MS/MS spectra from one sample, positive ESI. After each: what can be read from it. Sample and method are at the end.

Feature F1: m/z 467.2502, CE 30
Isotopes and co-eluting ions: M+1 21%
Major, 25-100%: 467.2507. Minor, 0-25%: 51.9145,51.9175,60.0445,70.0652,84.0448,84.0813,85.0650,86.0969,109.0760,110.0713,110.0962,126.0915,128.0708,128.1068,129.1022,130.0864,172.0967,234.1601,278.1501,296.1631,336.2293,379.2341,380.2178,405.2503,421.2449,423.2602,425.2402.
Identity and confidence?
Likely formula C22H34N4O7 ([M+H]+, ion C22H35N4O7+). Likely class: Carboxylic acids and derivatives. RT 280 s.
Peak assignments: 60.0445 C2H6NO+ | 70.0652 C4H8N+ | 84.0448 C4H6NO+ | 84.0813 C5H10N+ | 85.0650 C5H9O+ | 86.0969 C5H12N+ | 109.0760 C6H9N2+ | 110.0713 C5H8N3+ | 110.0962 C7H12N+ | 126.0915 C7H12NO+ | 128.0708 C6H10NO2+ | 128.1068 C7H14NO+ | 129.1022 C6H13N2O+ | 130.0864 C6H12NO2+ | 172.0967 C8H14NO3+ | 234.1601 C13H20N3O+ | 278.1501 C14H20N3O3+ | 336.2293 C18H30N3O3+ | 379.2341 C19H31N4O4+ loss of C3H4O3 | 380.2178 C19H30N3O5+ loss of C3H5NO2 | 405.2503 C21H33N4O4+ loss of CH2O3 | 421.2449 C21H33N4O5+ loss of CH2O2 | 423.2602 C21H35N4O5+ loss of CO2 | 425.2402 C20H33N4O6+ loss of C2H2O | 467.2507 C22H35N4O7+ precursor

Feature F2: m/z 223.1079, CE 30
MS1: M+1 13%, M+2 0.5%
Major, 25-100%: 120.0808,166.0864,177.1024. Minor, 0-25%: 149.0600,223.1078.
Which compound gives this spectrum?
C11H14N2O3, seen as [M+H]+. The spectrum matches Glycyl-L-phenylalanine, NCC(=O)NC(Cc1ccccc1)C(=O)O (MSI level 2). Belongs to Organic acids and derivatives / Carboxylic acids and derivatives. RT 282 s.
Peak assignments: 120.0808 C8H10N+ phenylalanine immonium | 149.0600 C9H9O2+ (piece *C(Cc1ccccc1)C(=O)O) | 166.0864 C9H12NO2+ (piece *NC(Cc1ccccc1)C(=O)O) | 177.1024 C10H13N2O+ loss of CH2O2 | 223.1078 C11H15N2O3+ precursor

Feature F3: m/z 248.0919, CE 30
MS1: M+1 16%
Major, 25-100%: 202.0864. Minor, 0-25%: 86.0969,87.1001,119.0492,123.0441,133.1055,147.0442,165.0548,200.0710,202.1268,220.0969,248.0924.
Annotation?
Likely formula C13H13NO4 ([M+H]+, ion C13H14NO4+). Likely class: Carboxylic acids and derivatives. RT 282 s.
Peak assignments: 119.0492 C8H7O+ | 123.0441 C7H7O2+ | 147.0442 C9H7O2+ | 165.0548 C9H9O3+ loss of C4H5NO | 202.0864 C12H12NO2+ loss of CH2O2 | 248.0924 C13H14NO4+ precursor
Possible structures for C13H13NO4 [M+H]+ (probability): 2-(but-2-ynoylamino)-3-(4-hydroxyphenyl)propanoic acid, CC#CC(=O)NC(Cc1ccc(O)cc1)C(=O)O: 0.30 | something else: 0.70

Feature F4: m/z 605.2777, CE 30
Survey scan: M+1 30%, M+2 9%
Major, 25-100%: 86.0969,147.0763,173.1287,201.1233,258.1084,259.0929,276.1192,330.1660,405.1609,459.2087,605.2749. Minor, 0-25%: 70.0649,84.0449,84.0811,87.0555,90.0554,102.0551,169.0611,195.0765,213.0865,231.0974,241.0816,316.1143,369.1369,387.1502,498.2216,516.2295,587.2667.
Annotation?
Likely formula C24H40N6O12 ([M+H]+, ion C24H41N6O12+). RT 282 s.
Peak assignments: 70.0649 C4H8N+ | 84.0449 C4H6NO+ | 84.0811 C5H10N+ | 86.0969 C5H12N+ | 87.0555 C3H7N2O+ | 90.0554 C3H8NO2+ | 102.0551 C4H8NO2+ | 147.0763 C5H11N2O3+ | 169.0611 C7H9N2O3+ | 173.1287 C8H17N2O2+ | 195.0765 C9H11N2O3+ | 201.1233 C9H17N2O3+ | 213.0865 C9H13N2O4+ | 231.0974 C9H15N2O5+ | 241.0816 C10H13N2O5+ | 258.1084 C10H16N3O5+ | 259.0929 C10H15N2O6+ | 276.1192 C10H18N3O6+ | 316.1143 C12H18N3O7+ | 330.1660 C14H24N3O6+ | 369.1369 C10H21N6O9+ | 405.1609 C15H25N4O9+ | 459.2087 C19H31N4O9+ | 516.2295 C21H34N5O10+ loss of C3H7NO2 | 587.2667 C24H39N6O11+ loss of H2O | 605.2749 C24H41N6O12+ precursor

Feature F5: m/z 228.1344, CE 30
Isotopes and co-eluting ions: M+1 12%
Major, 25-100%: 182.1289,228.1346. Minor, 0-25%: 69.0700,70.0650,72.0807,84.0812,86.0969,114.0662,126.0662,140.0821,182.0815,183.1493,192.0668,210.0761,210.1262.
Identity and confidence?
Likely formula C10H17N3O3 ([M+H]+, ion C10H18N3O3+). Likely class: Carboxylic acids and derivatives. RT 284 s.
Peak assignments: 84.0812 C5H10N+ | 86.0969 C5H12N+ | 114.0662 C4H8N3O+ | 126.0662 C5H8N3O+ | 140.0821 C6H10N3O+ loss of C4H8O2 | 182.1289 C9H16N3O+ loss of CH2O2 | 228.1346 C10H18N3O3+ precursor

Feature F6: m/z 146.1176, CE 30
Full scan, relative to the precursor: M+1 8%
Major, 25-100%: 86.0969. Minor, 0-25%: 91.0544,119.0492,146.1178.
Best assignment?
Composition C7H16NO2+; not identified further. Likely class: Carboxylic acids and derivatives. RT 284 s.
Peak assignments: 86.0969 C5H12N+ loss of C2H4O2 | 146.1178 C7H16NO2+ precursor

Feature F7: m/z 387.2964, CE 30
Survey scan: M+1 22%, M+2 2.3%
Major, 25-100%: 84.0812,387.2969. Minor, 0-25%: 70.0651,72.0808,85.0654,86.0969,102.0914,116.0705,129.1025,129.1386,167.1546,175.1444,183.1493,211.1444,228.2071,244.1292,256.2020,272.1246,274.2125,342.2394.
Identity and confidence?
Likely formula C19H38N4O4 ([M+H]+, ion C19H39N4O4+). Likely class: Carboxylic acids and derivatives. RT 284 s.
Peak assignments: 70.0651 C4H8N+ | 72.0808 C4H10N+ | 84.0812 C5H10N+ | 86.0969 C5H12N+ | 116.0705 C5H10NO2+ | 129.1386 C7H17N2+ | 183.1493 C10H19N2O+ | 211.1444 C11H19N2O2+ | 228.2071 C12H26N3O+ | 256.2020 C13H26N3O2+ | 274.2125 C13H28N3O3+ | 387.2969 C19H39N4O4+ precursor

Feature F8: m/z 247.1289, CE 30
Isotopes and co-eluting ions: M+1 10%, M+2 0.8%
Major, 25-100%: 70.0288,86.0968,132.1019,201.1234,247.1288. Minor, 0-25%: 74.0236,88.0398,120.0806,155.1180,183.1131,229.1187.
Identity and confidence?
Composition C10H19N2O5+; not identified further. RT 285 s.
Peak assignments: 70.0288 C3H4NO+ | 74.0236 C2H4NO2+ | 86.0968 C5H12N+ | 88.0398 C3H6NO2+ | 120.0806 C8H10N+ | 132.1019 C6H14NO2+ | 155.1180 C8H15N2O+ loss of C2H4O4 | 201.1234 C9H17N2O3+ loss of CH2O2 | 229.1187 C10H17N2O4+ loss of H2O | 247.1288 C10H19N2O5+ precursor

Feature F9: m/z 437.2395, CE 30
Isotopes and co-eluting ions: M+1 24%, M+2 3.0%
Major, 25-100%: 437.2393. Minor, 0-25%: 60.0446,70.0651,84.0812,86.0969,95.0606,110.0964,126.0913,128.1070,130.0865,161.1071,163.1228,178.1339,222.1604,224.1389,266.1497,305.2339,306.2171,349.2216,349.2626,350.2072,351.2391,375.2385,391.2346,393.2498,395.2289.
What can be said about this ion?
Composition C21H33N4O6+; not identified further. Likely class: Carboxylic acids and derivatives. RT 287 s.
Peak assignments: 60.0446 C2H6NO+ | 70.0651 C4H8N+ | 84.0812 C5H10N+ | 86.0969 C5H12N+ | 95.0606 C5H7N2+ | 110.0964 C7H12N+ | 126.0913 C7H12NO+ | 128.1070 C7H14NO+ | 130.0865 C6H12NO2+ | 161.1071 C10H13N2+ | 163.1228 C10H15N2+ | 178.1339 C10H16N3+ | 222.1604 C12H20N3O+ | 224.1389 C11H18N3O2+ | 266.1497 C13H20N3O3+ | 305.2339 C17H29N4O+ | 306.2171 C17H28N3O2+ | 350.2072 C18H28N3O4+ loss of C3H5NO2 | 351.2391 C18H31N4O3+ loss of C3H2O3 | 375.2385 C20H31N4O3+ loss of CH2O3 | 391.2346 C20H31N4O4+ loss of CH2O2 | 393.2498 C20H33N4O4+ loss of CO2 | 395.2289 C19H31N4O5+ loss of C2H2O | 437.2393 C21H33N4O6+ precursor

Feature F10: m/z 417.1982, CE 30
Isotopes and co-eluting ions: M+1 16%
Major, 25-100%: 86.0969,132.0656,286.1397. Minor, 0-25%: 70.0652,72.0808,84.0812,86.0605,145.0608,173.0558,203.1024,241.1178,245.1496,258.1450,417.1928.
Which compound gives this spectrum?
Likely formula C17H28N4O8 ([M+H]+, ion C17H29N4O8+). Likely class: Carboxylic acids and derivatives. RT 287 s.
Peak assignments: 70.0652 C4H8N+ | 86.0605 C4H8NO+ | 86.0969 C5H12N+ | 132.0656 C5H10NO3+ | 145.0608 C5H9N2O3+ | 173.0558 C6H9N2O4+ | 241.1178 C11H17N2O4+ | 258.1450 C11H20N3O4+ | 286.1397 C12H20N3O5+
Possible structures for C17H28N4O8 [M+H]+ (probability): CCC(C)C(NC(=O)C(CC(=O)O)NC(=O)CN)C(=O)N1CC(O)CC1C(=O)O (in silico): 0.07 | CC(C)CC(NC(=O)CNC(=O)C(N)CC(=O)O)C(=O)N1CC(O)CC1C(=O)O (in silico): 0.07 | CCC(C)C(NC(=O)CNC(=O)C(N)CC(=O)O)C(=O)N1CC(O)CC1C(=O)O (in silico): 0.04 | something else: 0.82

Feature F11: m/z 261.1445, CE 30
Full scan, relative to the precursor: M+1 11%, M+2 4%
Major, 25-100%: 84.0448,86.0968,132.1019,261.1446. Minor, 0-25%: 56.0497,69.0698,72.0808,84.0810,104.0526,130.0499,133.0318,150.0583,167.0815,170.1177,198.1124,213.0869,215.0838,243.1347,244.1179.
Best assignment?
[M+H]+, C11H20N2O5, OC(=O)C(N)CCC(=O)NC(CC(C)C)C(=O)O, gamma-Glutamylleucine [level 2] Regioisomers cannot be ruled out by MS2. Class: Carboxylic acids and derivatives. RT 288 s.
Peak assignments: 56.0497 C3H6N+ | 84.0448 C4H6NO+ | 86.0968 C5H12N+ | 130.0499 C5H8NO3+ | 132.1019 C6H14NO2+ | 170.1177 C9H16NO2+ loss of C2H5NO3 | 198.1124 C10H16NO3+ loss of CH5NO2 | 243.1347 C11H19N2O4+ loss of H2O | 244.1179 C11H18NO5+ loss of NH3 | 261.1446 C11H21N2O5+ precursor

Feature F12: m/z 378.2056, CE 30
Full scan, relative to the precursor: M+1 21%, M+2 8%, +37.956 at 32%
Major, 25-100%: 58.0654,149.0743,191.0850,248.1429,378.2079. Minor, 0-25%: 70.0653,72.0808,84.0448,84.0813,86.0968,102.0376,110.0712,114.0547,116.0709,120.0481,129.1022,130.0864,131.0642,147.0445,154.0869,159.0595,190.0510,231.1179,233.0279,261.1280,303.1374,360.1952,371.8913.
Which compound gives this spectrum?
Likely formula C16H31N3O5S ([M+H]+, ion C16H32N3O5S+). Likely class: Carboxylic acids and derivatives. RT 288 s.
Peak assignments: 58.0654 C3H8N+ | 70.0653 C4H8N+ | 72.0808 C4H10N+ | 84.0448 C4H6NO+ | 84.0813 C5H10N+ | 86.0968 C5H12N+ | 102.0376 C4H8NS+ | 110.0712 C5H8N3+ | 114.0547 C5H8NO2+ | 116.0709 C5H10NO2+ | 120.0481 C4H10NOS+ | 129.1022 C6H13N2O+ | 130.0864 C6H12NO2+ | 131.0642 C5H11N2S+ | 147.0445 C9H7O2+ | 149.0743 C5H13N2OS+ | 154.0869 C8H12NO2+ | 159.0595 C6H11N2OS+ | 190.0510 C10H8NO3+ | 248.1429 C10H22N3O2S+ | 303.1374 C13H23N2O4S+ loss of C3H9NO | 360.1952 C16H30N3O4S+ loss of H2O | 378.2079 C16H32N3O5S+ precursor

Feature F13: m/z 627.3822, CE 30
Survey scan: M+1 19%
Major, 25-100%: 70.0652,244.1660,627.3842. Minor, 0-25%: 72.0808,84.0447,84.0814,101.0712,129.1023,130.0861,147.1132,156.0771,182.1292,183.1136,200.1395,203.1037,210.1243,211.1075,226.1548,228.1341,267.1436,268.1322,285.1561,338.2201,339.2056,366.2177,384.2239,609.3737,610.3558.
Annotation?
Likely formula C28H50N8O8 ([M+H]+, ion C28H51N8O8+). Likely class: Polypeptides. RT 288 s.
Peak assignments: 70.0652 C4H8N+ | 72.0808 C4H10N+ | 84.0447 C4H6NO+ | 84.0814 C5H10N+ | 101.0712 C4H9N2O+ | 129.1023 C6H13N2O+ | 130.0861 C6H12NO2+ | 147.1132 C6H15N2O2+ | 156.0771 C6H10N3O2+ | 182.1292 C9H16N3O+ | 183.1136 C9H15N2O2+ | 200.1395 C9H18N3O2+ | 210.1243 C10H16N3O2+ | 211.1075 C10H15N2O3+ | 226.1548 C11H20N3O2+ | 228.1341 C10H18N3O3+ | 244.1660 C11H22N3O3+ | 267.1436 C11H23O7+ | 268.1322 C15H16N4O+• | 285.1561 C12H21N4O4+ | 338.2201 C18H30N2O4+• | 339.2056 C19H25N5O+• | 384.2239 C17H30N5O5+ | 609.3737 C28H49N8O7+ loss of H2O | 610.3558 C28H48N7O8+ loss of NH3 | 627.3842 C28H51N8O8+ precursor

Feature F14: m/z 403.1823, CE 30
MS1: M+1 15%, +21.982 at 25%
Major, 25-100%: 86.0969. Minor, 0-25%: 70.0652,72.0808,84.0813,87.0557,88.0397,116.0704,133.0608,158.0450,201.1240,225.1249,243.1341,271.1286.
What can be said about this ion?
Likely formula C16H26N4O8 ([M+H]+, ion C16H27N4O8+). Likely class: Polypeptides. RT 289 s.
Peak assignments: 70.0652 C4H8N+ | 84.0813 C5H10N+ | 86.0969 C5H12N+ | 133.0608 C4H9N2O3+ | 158.0450 C6H8NO4+ | 243.1341 C11H19N2O4+ | 271.1286 C12H19N2O5+

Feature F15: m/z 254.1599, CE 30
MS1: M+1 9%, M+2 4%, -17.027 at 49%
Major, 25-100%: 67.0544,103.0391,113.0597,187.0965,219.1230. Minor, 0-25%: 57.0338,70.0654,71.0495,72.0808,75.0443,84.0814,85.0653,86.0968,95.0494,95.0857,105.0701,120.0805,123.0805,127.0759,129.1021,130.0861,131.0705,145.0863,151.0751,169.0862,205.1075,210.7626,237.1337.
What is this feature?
Composition C10H24NO6+; not identified further. RT 289 s.
Peak assignments: 57.0338 C3H5O+ | 67.0544 C5H7+ | 71.0495 C4H7O+ | 75.0443 C3H7O2+ | 85.0653 C5H9O+ | 95.0494 C6H7O+ | 103.0391 C4H7O3+ | 113.0597 C6H9O2+ | 123.0805 C8H11O+ | 131.0705 C6H11O3+ | 151.0751 C9H11O2+ | 169.0862 C9H13O3+ loss of CH11NO3 | 187.0965 C9H15O4+ loss of CH9NO2 | 205.1075 C9H17O5+ loss of CH7NO | 219.1230 C10H19O5+ loss of H2O + NH3 | 237.1337 C10H21O6+ loss of NH3

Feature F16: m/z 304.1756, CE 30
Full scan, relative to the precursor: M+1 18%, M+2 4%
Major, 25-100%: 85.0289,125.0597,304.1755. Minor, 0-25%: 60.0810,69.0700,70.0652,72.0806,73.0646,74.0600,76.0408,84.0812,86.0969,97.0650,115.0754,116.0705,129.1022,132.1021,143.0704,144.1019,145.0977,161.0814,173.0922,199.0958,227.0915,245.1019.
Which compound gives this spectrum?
Fragments are those of a acylcarnitine. Mass fits CAR 7:1;O2, C14H25NO6, as [M+H]+. RT 290 s.
Peak assignments: 60.0810 C3H10N+ | 69.0700 C5H9+ | 70.0652 C4H8N+ | 84.0812 C5H10N+ | 85.0289 C4H5O2+ | 86.0969 C5H12N+ | 97.0650 C6H9O+ | 115.0754 C6H11O2+ | 116.0705 C5H10NO2+ | 125.0597 C7H9O2+ | 143.0704 C7H11O3+ | 144.1019 C7H14NO2+ | 161.0814 C7H13O4+ | 227.0915 C11H15O5+ loss of C3H11NO | 245.1019 C11H17O6+ loss of C3H9N | 304.1755 C14H26NO6+ precursor

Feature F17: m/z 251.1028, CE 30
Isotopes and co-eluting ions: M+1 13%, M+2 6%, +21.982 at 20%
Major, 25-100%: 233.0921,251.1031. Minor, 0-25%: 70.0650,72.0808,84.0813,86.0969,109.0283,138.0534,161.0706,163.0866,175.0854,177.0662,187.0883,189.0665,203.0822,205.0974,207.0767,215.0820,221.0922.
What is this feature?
Composition C12H15N2O4+; not identified further. RT 290 s.
Peak assignments: 84.0813 C5H10N+ | 161.0706 C9H9N2O+ loss of C3H6O3 | 163.0866 C9H11N2O+ loss of C3H4O3 | 189.0665 C10H9N2O2+ loss of C2H6O2 | 203.0822 C11H11N2O2+ loss of CH4O2 | 205.0974 C11H13N2O2+ loss of CH2O2 | 207.0767 C10H11N2O3+ loss of C2H4O | 233.0921 C12H13N2O3+ loss of H2O | 251.1031 C12H15N2O4+ precursor

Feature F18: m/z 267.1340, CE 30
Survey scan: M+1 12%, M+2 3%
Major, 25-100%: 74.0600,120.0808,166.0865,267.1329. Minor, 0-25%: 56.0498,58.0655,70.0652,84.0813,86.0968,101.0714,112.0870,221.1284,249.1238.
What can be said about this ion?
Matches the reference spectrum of H-Thr-Phe-OH. Formula C13H18N2O4, ion [M+H]+, structure CC(O)C(N)C(=O)NC(Cc1ccccc1)C(=O)O. Belongs to Organic acids and derivatives > Carboxylic acids and derivatives. RT 291 s.
Peak assignments: 56.0498 C3H6N+ | 58.0655 C3H8N+ | 70.0652 C4H8N+ | 74.0600 C3H8NO+ | 84.0813 C5H10N+ | 86.0968 C5H12N+ | 101.0714 C4H9N2O+ | 120.0808 C8H10N+ phenylalanine immonium | 166.0865 C9H12NO2+ (piece *NC(Cc1ccccc1)C(=O)O) | 221.1284 C12H17N2O2+ loss of CH2O2 | 249.1238 C13H17N2O3+ loss of H2O | 267.1329 C13H19N2O4+ precursor

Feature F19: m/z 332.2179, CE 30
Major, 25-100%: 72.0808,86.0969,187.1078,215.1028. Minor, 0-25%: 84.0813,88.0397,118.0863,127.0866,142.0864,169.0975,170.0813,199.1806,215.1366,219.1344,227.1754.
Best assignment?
Likely formula C15H29N3O5 ([M+H]+, ion C15H30N3O5+). RT 291 s.
Peak assignments: 72.0808 C4H10N+ | 86.0969 C5H12N+ | 118.0863 C5H12NO2+ | 127.0866 C6H11N2O+ | 142.0864 C7H12NO2+ | 169.0975 C8H13N2O2+ | 187.1078 C8H15N2O3+ | 199.1806 C11H23N2O+ | 215.1028 C9H15N2O4+ | 219.1344 C9H19N2O4+ | 227.1754 C12H23N2O2+
Possible structures for C15H29N3O5 [M+H]+ (probability): Ile-Leu-Ser, CCC(C)C(N)C(=O)NC(CC(C)C)C(=O)NC(CO)C(=O)O: 0.05 | Leu-Ile-Ser, CCC(C)C(NC(=O)C(N)CC(C)C)C(=O)NC(CO)C(=O)O: 0.04 | Ile-Ile-Ser, CCC(C)C(N)C(=O)NC(C(=O)NC(CO)C(=O)O)C(C)CC: 0.04 | something else: 0.87

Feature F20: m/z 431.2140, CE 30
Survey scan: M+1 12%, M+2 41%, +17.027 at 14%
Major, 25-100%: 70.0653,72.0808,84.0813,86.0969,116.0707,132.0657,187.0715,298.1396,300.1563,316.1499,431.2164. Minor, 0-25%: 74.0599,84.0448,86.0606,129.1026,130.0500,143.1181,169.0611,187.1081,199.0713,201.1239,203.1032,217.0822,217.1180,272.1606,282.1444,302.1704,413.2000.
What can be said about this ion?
Likely formula C18H30N4O8 ([M+H]+, ion C18H31N4O8+). Likely class: Carboxylic acids and derivatives. RT 292 s.
Peak assignments: 70.0653 C4H8N+ | 72.0808 C4H10N+ | 74.0599 C3H8NO+ | 84.0448 C4H6NO+ | 84.0813 C5H10N+ | 86.0606 C4H8NO+ | 86.0969 C5H12N+ | 116.0707 C5H10NO2+ | 129.1026 C6H13N2O+ | 130.0500 C5H8NO3+ | 132.0657 C5H10NO3+ | 143.1181 C7H15N2O+ | 169.0611 C7H9N2O3+ | 187.0715 C7H11N2O4+ | 187.1081 C8H15N2O3+ | 199.0713 C8H11N2O4+ | 201.1239 C9H17N2O3+ | 203.1032 C8H15N2O4+ | 217.0822 C8H13N2O5+ | 217.1180 C9H17N2O4+ | 272.1606 C12H22N3O4+ | 282.1444 C13H20N3O4+ | 298.1396 C13H20N3O5+ | 300.1563 C13H22N3O5+ | 302.1704 C13H24N3O5+ | 316.1499 C13H22N3O6+ | 431.2164 C18H31N4O8+ precursor

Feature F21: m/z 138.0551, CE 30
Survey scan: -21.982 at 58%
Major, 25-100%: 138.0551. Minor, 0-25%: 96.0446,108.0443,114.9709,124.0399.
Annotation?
Composition C7H8NO2+; not identified further. RT 292 s.
Peak assignments: 96.0446 C5H6NO+ loss of C2H2O | 108.0443 C6H6NO+ loss of CH2O | 124.0399 C6H6NO2+ loss of CH2 | 138.0551 C7H8NO2+ precursor

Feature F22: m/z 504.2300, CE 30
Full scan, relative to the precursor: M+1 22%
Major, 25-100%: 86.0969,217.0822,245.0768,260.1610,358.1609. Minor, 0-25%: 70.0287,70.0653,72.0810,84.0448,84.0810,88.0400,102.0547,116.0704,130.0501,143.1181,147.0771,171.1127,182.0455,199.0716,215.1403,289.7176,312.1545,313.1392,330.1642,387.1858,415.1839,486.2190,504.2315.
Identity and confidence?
Likely formula C20H33N5O10 ([M+H]+, ion C20H34N5O10+). Likely class: Polypeptides. RT 293 s.
Peak assignments: 70.0287 C3H4NO+ | 70.0653 C4H8N+ | 72.0810 C4H10N+ | 84.0448 C4H6NO+ | 84.0810 C5H10N+ | 86.0969 C5H12N+ | 88.0400 C3H6NO2+ | 102.0547 C4H8NO2+ | 116.0704 C5H10NO2+ | 130.0501 C5H8NO3+ | 147.0771 C5H11N2O3+ | 171.1127 C8H15N2O2+ | 199.0716 C8H11N2O4+ | 217.0822 C8H13N2O5+ | 245.0768 C9H13N2O6+ | 260.1610 C11H22N3O4+ | 313.1392 C14H21N2O6+ | 358.1609 C15H24N3O7+ | 486.2190 C20H32N5O9+ loss of H2O | 504.2315 C20H34N5O10+ precursor

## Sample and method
Acquired on: Thermo Q Exactive Orbitrap
Sample: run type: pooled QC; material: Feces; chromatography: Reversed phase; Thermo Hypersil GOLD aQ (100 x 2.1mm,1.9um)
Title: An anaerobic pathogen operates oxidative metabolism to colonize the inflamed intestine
